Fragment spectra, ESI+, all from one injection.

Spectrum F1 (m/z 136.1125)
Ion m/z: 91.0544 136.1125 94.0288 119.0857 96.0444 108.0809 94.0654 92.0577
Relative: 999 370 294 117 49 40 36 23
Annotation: Ion formula C9H14N+; adduct and structure open. Likely class: Benzene and substituted derivatives. Estimated probability 1.00. Retention time: 1.6 min.
Assigned peaks: m/z 136.1125 precursor; m/z 119.0857 C9H11+; m/z 108.0809 C7H10N+; m/z 91.0544 C7H7+

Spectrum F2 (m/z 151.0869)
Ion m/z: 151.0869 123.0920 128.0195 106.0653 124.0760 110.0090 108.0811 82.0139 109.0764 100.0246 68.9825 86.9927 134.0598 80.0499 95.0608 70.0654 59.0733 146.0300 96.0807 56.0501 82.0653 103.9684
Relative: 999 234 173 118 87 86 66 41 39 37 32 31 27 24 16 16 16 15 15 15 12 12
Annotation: Ion formula C8H11N2O+; adduct and structure open. Estimated probability 0.97. Retention time: 1.7 min.
Assigned peaks: m/z 151.0869 precursor; m/z 134.0598 C8H8NO+; m/z 124.0760 C7H10NO+; m/z 123.0920 C7H11N2+; m/z 109.0764 C6H9N2+; m/z 108.0811 C7H10N+; m/z 106.0653 C7H8N+; m/z 96.0807 C6H10N+; m/z 95.0608 C5H7N2+; m/z 82.0653 C5H8N+; m/z 80.0499 C5H6N+; m/z 70.0654 C4H8N+; m/z 56.0501 C3H6N+

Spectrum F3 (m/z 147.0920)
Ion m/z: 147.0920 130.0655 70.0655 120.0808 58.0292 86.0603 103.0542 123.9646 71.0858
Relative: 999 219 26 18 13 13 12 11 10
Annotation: Ion formula C9H11N2+; adduct and structure open. Estimated probability 1.00. Retention time: 1.7 min.
Assigned peaks: m/z 147.0920 precursor; m/z 130.0655 C9H8N+; m/z 120.0808 C8H10N+; m/z 103.0542 C8H7+; m/z 70.0655 C4H8N+

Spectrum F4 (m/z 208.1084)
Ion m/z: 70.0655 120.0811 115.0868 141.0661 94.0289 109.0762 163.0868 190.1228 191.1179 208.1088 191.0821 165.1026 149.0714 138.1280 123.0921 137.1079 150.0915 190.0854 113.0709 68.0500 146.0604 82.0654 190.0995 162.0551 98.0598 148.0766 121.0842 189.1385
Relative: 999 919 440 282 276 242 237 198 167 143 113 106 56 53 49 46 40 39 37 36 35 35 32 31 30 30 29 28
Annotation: Ion formula C10H14N3O2+; adduct and structure open. Estimated probability 0.99. Retention time: 1.6 min.
Assigned peaks: m/z 208.1088 precursor; m/z 191.0821 C10H11N2O2+; m/z 165.1026 C9H13N2O+; m/z 163.0868 C9H11N2O+; m/z 149.0714 C8H9N2O+; m/z 141.0661 C6H9N2O2+; m/z 137.1079 C8H13N2+; m/z 123.0921 C7H11N2+; m/z 120.0811 C8H10N+; m/z 115.0868 C5H11N2O+; m/z 109.0762 C6H9N2+; m/z 94.0289 C5H4NO+; m/z 70.0655 C4H8N+

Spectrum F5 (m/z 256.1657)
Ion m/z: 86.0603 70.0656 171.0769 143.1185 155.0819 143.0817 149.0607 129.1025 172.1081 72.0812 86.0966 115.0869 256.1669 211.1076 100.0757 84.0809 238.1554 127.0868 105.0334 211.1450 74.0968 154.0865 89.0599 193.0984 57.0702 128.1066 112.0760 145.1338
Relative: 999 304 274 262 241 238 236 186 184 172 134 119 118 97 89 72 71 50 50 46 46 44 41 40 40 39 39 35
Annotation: Ion formula probably C12H22N3O3+. Estimated probability 0.88. Retention time: 1.6 min.
Assigned peaks: m/z 256.1669 precursor; m/z 238.1554 C12H20N3O2+; m/z 211.1450 C11H19N2O2+; m/z 211.1076 C10H15N2O3+; m/z 193.0984 C10H13N2O2+; m/z 172.1081 C7H14N3O2+; m/z 171.0769 C7H11N2O3+; m/z 155.0819 C7H11N2O2+; m/z 154.0865 C8H12NO2+; m/z 149.0607 C9H9O2+; m/z 143.1185 C7H15N2O+; m/z 143.0817 C6H11N2O2+; m/z 129.1025 C6H13N2O+; m/z 127.0868 C6H11N2O+; m/z 115.0869 C5H11N2O+; m/z 105.0334 C7H5O+; m/z 100.0757 C5H10NO+; m/z 86.0966 C5H12N+; m/z 86.0603 C4H8NO+; m/z 84.0809 C5H10N+; m/z 74.0968 C4H12N+; m/z 72.0812 C4H10N+; m/z 70.0656 C4H8N+; m/z 57.0702 C4H9+

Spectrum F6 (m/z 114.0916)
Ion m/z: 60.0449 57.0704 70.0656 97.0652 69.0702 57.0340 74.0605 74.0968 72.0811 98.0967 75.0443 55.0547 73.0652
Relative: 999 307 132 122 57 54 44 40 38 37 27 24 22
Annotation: Ion formula C6H12NO+; adduct and structure open. Estimated probability 1.00. Retention time: 1.8 min.
Assigned peaks: m/z 97.0652 C6H9O+; m/z 74.0605 C3H8NO+; m/z 70.0656 C4H8N+; m/z 69.0702 C5H9+; m/z 60.0449 C2H6NO+; m/z 57.0704 C4H9+; m/z 57.0340 C3H5O+

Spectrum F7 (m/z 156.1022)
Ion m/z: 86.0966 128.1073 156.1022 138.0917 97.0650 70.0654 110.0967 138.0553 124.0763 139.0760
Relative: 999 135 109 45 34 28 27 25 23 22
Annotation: Ion formula C8H14NO2+; adduct and structure open. Estimated probability 1.00. Retention time: 1.5 min.
Assigned peaks: m/z 156.1022 precursor; m/z 138.0917 C8H12NO+; m/z 128.1073 C7H14NO+; m/z 86.0966 C5H12N+

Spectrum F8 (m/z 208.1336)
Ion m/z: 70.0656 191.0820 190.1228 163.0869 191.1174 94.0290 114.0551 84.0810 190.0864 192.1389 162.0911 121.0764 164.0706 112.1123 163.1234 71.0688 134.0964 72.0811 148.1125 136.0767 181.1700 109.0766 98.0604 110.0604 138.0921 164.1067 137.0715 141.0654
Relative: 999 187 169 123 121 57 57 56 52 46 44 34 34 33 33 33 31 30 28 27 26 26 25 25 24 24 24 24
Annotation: Ion formula C12H18NO2+; adduct and structure open. Estimated probability 0.99. Retention time: 1.8 min.
Assigned peaks: m/z 190.1228 C12H16NO+; m/z 162.0911 C10H12NO+; m/z 114.0551 C5H8NO2+; m/z 94.0290 C5H4NO+; m/z 84.0810 C5H10N+; m/z 70.0656 C4H8N+

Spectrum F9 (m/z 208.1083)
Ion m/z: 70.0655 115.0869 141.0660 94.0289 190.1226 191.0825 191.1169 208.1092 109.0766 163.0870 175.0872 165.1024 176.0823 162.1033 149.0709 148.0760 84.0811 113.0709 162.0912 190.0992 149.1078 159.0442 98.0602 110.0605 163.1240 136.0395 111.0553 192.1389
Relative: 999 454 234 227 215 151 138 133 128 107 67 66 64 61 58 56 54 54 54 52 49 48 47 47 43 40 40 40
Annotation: Likely formula C10H13N3O2 ([M+H]+, ion C10H14N3O2+). Likely class: Carboxylic acids and derivatives. Estimated probability 0.85. Retention time: 1.5 min.
Assigned peaks: m/z 208.1092 precursor; m/z 191.0825 C10H11N2O2+; m/z 176.0823 C9H10N3O+; m/z 165.1024 C9H13N2O+; m/z 163.0870 C9H11N2O+; m/z 162.1033 C9H12N3+; m/z 149.1078 C9H13N2+; m/z 149.0709 C8H9N2O+; m/z 148.0760 C9H10NO+; m/z 141.0660 C6H9N2O2+; m/z 136.0395 C7H6NO2+; m/z 115.0869 C5H11N2O+; m/z 113.0709 C5H9N2O+; m/z 111.0553 C5H7N2O+; m/z 110.0605 C6H8NO+; m/z 109.0766 C6H9N2+; m/z 98.0602 C5H8NO+; m/z 94.0289 C5H4NO+; m/z 84.0811 C5H10N+; m/z 70.0655 C4H8N+
Structure candidates for C10H13N3O2 [M+H]+, most likely first: 35% N-(2-oxopiperidin-3-yl)-1H-pyrrole-2-carboxamide, O=C(NC1CCCNC1=O)c1ccc[nH]1; 7% 1-(1H-pyrrole-2-carbonyl)pyrrolidine-2-carboxamide, NC(=O)C1CCCN1C(=O)c1ccc[nH]1; 58% something else

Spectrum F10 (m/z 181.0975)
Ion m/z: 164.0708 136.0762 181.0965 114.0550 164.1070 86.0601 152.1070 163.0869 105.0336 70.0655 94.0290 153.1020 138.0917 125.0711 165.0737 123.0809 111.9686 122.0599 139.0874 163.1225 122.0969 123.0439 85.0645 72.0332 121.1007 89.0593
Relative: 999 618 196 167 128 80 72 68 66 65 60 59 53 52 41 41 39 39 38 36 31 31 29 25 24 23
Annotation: Ion formula C9H13N2O2+; adduct and structure open. Estimated probability 1.00. Retention time: 1.7 min.
Assigned peaks: m/z 181.0965 precursor; m/z 164.0708 C9H10NO2+; m/z 163.0869 C9H11N2O+; m/z 153.1020 C8H13N2O+; m/z 138.0917 C8H12NO+; m/z 136.0762 C8H10NO+; m/z 125.0711 C6H9N2O+; m/z 123.0809 C8H11O+; m/z 114.0550 C5H8NO2+; m/z 105.0336 C7H5O+; m/z 94.0290 C5H4NO+; m/z 86.0601 C4H8NO+; m/z 70.0655 C4H8N+

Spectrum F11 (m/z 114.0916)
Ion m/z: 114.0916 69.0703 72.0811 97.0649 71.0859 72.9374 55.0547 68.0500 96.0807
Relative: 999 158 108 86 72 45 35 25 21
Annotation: Ion formula C6H12NO+; adduct and structure open. Estimated probability 1.00. Retention time: 1.7 min.
Assigned peaks: m/z 114.0916 precursor; m/z 97.0649 C6H9O+; m/z 96.0807 C6H10N+; m/z 72.0811 C4H10N+; m/z 71.0859 C5H11+; m/z 69.0703 C5H9+; m/z 68.0500 C4H6N+; m/z 55.0547 C4H7+

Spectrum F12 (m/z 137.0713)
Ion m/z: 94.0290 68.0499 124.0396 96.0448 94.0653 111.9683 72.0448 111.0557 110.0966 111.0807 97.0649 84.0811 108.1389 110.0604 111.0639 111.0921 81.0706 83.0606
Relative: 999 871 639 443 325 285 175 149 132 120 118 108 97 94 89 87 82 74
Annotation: Ion formula C7H9N2O+; adduct and structure open. Estimated probability 0.91. Retention time: 1.7 min.
Assigned peaks: m/z 111.0557 C5H7N2O+; m/z 110.0604 C6H8NO+; m/z 97.0649 C6H9O+; m/z 96.0448 C5H6NO+; m/z 94.0653 C6H8N+; m/z 94.0290 C5H4NO+; m/z 83.0606 C4H7N2+; m/z 81.0706 C6H9+; m/z 72.0448 C3H6NO+; m/z 68.0499 C4H6N+

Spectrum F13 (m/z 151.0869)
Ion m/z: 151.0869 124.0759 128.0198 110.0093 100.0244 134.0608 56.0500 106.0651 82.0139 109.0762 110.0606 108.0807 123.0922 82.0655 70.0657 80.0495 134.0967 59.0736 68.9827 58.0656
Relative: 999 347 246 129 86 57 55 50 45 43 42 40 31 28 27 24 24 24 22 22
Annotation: Ion formula C8H11N2O+; adduct and structure open. Estimated probability 0.96. Retention time: 1.5 min.
Assigned peaks: m/z 151.0869 precursor; m/z 134.0608 C8H8NO+; m/z 124.0759 C7H10NO+; m/z 123.0922 C7H11N2+; m/z 110.0606 C6H8NO+; m/z 109.0762 C6H9N2+; m/z 108.0807 C7H10N+; m/z 106.0651 C7H8N+; m/z 82.0655 C5H8N+; m/z 80.0495 C5H6N+; m/z 70.0657 C4H8N+; m/z 58.0656 C3H8N+; m/z 56.0500 C3H6N+

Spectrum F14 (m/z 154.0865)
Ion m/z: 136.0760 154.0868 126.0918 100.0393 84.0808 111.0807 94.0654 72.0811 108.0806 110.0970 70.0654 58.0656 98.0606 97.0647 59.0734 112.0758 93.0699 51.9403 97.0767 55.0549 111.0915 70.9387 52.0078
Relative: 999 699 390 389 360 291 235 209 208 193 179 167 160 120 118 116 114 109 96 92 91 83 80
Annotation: Ion formula C8H12NO2+; adduct and structure open. Estimated probability 0.96. Retention time: 1.6 min.
Assigned peaks: m/z 154.0868 precursor; m/z 136.0760 C8H10NO+; m/z 126.0918 C7H12NO+; m/z 112.0758 C6H10NO+; m/z 111.0807 C7H11O+; m/z 110.0970 C7H12N+; m/z 108.0806 C7H10N+; m/z 100.0393 C4H6NO2+; m/z 98.0606 C5H8NO+; m/z 97.0647 C6H9O+; m/z 94.0654 C6H8N+; m/z 93.0699 C7H9+; m/z 84.0808 C5H10N+; m/z 72.0811 C4H10N+; m/z 70.0654 C4H8N+; m/z 58.0656 C3H8N+; m/z 55.0549 C4H7+

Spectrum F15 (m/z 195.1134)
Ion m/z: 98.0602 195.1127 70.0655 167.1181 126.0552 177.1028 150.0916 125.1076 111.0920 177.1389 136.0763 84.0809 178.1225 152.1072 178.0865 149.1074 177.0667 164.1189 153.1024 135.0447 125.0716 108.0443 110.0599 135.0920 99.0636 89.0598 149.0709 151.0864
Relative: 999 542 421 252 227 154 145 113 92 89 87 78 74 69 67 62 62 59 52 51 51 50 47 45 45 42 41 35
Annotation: Ion formula C10H15N2O2+; adduct and structure open. Estimated probability 0.99. Retention time: 1.7 min.
Assigned peaks: m/z 195.1127 precursor; m/z 178.0865 C10H12NO2+; m/z 177.1028 C10H13N2O+; m/z 167.1181 C9H15N2O+; m/z 153.1024 C8H13N2O+; m/z 152.1072 C9H14NO+; m/z 150.0916 C9H12NO+; m/z 149.1074 C9H13N2+; m/z 149.0709 C8H9N2O+; m/z 136.0763 C8H10NO+; m/z 135.0920 C8H11N2+; m/z 135.0447 C8H7O2+; m/z 126.0552 C6H8NO2+; m/z 125.1076 C7H13N2+; m/z 125.0716 C6H9N2O+; m/z 111.0920 C6H11N2+; m/z 110.0599 C6H8NO+; m/z 108.0443 C6H6NO+; m/z 98.0602 C5H8NO+; m/z 84.0809 C5H10N+; m/z 70.0655 C4H8N+

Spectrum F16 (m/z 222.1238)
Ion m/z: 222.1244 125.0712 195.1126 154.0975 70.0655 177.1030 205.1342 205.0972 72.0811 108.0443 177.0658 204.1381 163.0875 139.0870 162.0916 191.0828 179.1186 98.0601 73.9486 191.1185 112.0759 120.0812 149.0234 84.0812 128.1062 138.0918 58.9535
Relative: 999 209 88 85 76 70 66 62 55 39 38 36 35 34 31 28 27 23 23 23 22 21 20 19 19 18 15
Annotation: Ion formula C11H16N3O2+; adduct and structure open. Estimated probability 0.97. Retention time: 1.7 min.
Assigned peaks: m/z 222.1244 precursor; m/z 205.0972 C11H13N2O2+; m/z 195.1126 C10H15N2O2+; m/z 191.0828 C10H11N2O2+; m/z 179.1186 C10H15N2O+; m/z 177.1030 C10H13N2O+; m/z 177.0658 C9H9N2O2+; m/z 163.0875 C9H11N2O+; m/z 162.0916 C10H12NO+; m/z 154.0975 C7H12N3O+; m/z 139.0870 C7H11N2O+; m/z 138.0918 C8H12NO+; m/z 125.0712 C6H9N2O+; m/z 120.0812 C8H10N+; m/z 112.0759 C6H10NO+; m/z 108.0443 C6H6NO+; m/z 98.0601 C5H8NO+; m/z 84.0812 C5H10N+; m/z 72.0811 C4H10N+; m/z 70.0655 C4H8N+

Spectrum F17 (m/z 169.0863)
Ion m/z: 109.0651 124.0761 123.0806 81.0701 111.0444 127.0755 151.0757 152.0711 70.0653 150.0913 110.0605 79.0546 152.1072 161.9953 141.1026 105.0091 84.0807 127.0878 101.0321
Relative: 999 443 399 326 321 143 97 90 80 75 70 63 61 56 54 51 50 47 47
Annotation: Ion formula C9H13O3+; adduct and structure open. May be an in-source fragment. Estimated probability 1.00. Retention time: 1.6 min.
Assigned peaks: m/z 151.0757 C9H11O2+; m/z 127.0755 C7H11O2+; m/z 123.0806 C8H11O+; m/z 111.0444 C6H7O2+; m/z 109.0651 C7H9O+; m/z 81.0701 C6H9+; m/z 79.0546 C6H7+

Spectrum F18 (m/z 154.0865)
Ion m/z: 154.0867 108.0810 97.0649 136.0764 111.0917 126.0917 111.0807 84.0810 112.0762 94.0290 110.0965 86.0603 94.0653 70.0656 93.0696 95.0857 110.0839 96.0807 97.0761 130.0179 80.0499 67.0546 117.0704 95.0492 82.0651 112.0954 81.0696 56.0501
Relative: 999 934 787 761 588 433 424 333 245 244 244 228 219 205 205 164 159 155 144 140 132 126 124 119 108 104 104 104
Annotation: Ion formula C8H12NO2+; adduct and structure open. Estimated probability 1.00. Retention time: 1.8 min.
Assigned peaks: m/z 154.0867 precursor; m/z 136.0764 C8H10NO+; m/z 126.0917 C7H12NO+; m/z 112.0762 C6H10NO+; m/z 111.0807 C7H11O+; m/z 110.0965 C7H12N+; m/z 108.0810 C7H10N+; m/z 97.0649 C6H9O+; m/z 96.0807 C6H10N+; m/z 95.0857 C7H11+; m/z 95.0492 C6H7O+; m/z 94.0653 C6H8N+; m/z 94.0290 C5H4NO+; m/z 93.0696 C7H9+; m/z 86.0603 C4H8NO+; m/z 84.0810 C5H10N+; m/z 82.0651 C5H8N+; m/z 81.0696 C6H9+; m/z 80.0499 C5H6N+; m/z 70.0656 C4H8N+; m/z 67.0546 C5H7+; m/z 56.0501 C3H6N+

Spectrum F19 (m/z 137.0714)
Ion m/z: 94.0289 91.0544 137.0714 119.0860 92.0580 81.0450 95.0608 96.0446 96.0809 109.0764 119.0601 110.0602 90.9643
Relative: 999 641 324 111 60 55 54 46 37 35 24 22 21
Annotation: Ion formula probably C7H9N2O+. Estimated probability 0.82. Retention time: 1.6 min.
Assigned peaks: m/z 137.0714 precursor; m/z 96.0446 C5H6NO+; m/z 95.0608 C5H7N2+; m/z 94.0289 C5H4NO+; m/z 81.0450 C4H5N2+

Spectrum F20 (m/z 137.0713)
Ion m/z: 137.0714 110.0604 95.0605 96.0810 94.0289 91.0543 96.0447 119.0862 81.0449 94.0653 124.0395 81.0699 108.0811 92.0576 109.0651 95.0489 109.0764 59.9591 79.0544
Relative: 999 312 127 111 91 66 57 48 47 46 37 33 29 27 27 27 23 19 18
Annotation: Ion formula C7H9N2O+; adduct and structure open. Estimated probability 0.98. Retention time: 1.7 min.
Assigned peaks: m/z 137.0714 precursor; m/z 110.0604 C6H8NO+; m/z 109.0764 C6H9N2+; m/z 96.0447 C5H6NO+; m/z 95.0605 C5H7N2+; m/z 95.0489 C6H7O+; m/z 94.0653 C6H8N+; m/z 94.0289 C5H4NO+; m/z 81.0699 C6H9+; m/z 81.0449 C4H5N2+; m/z 79.0544 C6H7+

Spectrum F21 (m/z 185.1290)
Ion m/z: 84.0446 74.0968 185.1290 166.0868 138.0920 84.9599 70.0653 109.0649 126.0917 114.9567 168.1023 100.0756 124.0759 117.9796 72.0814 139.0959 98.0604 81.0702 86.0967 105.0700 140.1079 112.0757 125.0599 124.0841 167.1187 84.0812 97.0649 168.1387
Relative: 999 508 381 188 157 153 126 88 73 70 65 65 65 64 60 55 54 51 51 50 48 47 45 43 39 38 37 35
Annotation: Ion formula C9H17N2O2+; adduct and structure open. Likely class: Carboxylic acids and derivatives. Estimated probability 0.98. Retention time: 1.6 min.
Assigned peaks: m/z 185.1290 precursor; m/z 168.1023 C9H14NO2+; m/z 140.1079 C8H14NO+; m/z 138.0920 C8H12NO+; m/z 126.0917 C7H12NO+; m/z 125.0599 C7H9O2+; m/z 124.0759 C7H10NO+; m/z 112.0757 C6H10NO+; m/z 109.0649 C7H9O+; m/z 105.0700 C8H9+; m/z 100.0756 C5H10NO+; m/z 98.0604 C5H8NO+; m/z 86.0967 C5H12N+; m/z 84.0446 C4H6NO+; m/z 81.0702 C6H9+; m/z 74.0968 C4H12N+; m/z 72.0814 C4H10N+; m/z 70.0653 C4H8N+

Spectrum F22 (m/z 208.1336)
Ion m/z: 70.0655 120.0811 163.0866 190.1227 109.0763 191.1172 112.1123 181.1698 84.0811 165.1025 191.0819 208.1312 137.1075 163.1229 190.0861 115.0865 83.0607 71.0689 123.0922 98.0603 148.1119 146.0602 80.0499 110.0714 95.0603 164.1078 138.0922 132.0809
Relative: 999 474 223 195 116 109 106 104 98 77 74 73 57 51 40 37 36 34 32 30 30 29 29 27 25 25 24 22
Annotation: Ion formula C12H18NO2+; adduct and structure open. Estimated probability 0.99. Retention time: 1.7 min.
Assigned peaks: m/z 208.1312 precursor; m/z 190.1227 C12H16NO+; m/z 120.0811 C8H10N+; m/z 112.1123 C7H14N+; m/z 84.0811 C5H10N+; m/z 70.0655 C4H8N+

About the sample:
Sample origin: Homo sapiens
Instrument: Q Exactive
Study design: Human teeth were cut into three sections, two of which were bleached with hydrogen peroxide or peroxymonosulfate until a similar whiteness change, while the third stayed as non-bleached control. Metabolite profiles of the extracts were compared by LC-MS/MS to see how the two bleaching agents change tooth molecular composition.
Treatment: hydrogen peroxide bleaching
Material: tooth crown (enamel and dentin)
Method: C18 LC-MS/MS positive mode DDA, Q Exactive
Title: phase 3 300 human teeth samples
Keywords: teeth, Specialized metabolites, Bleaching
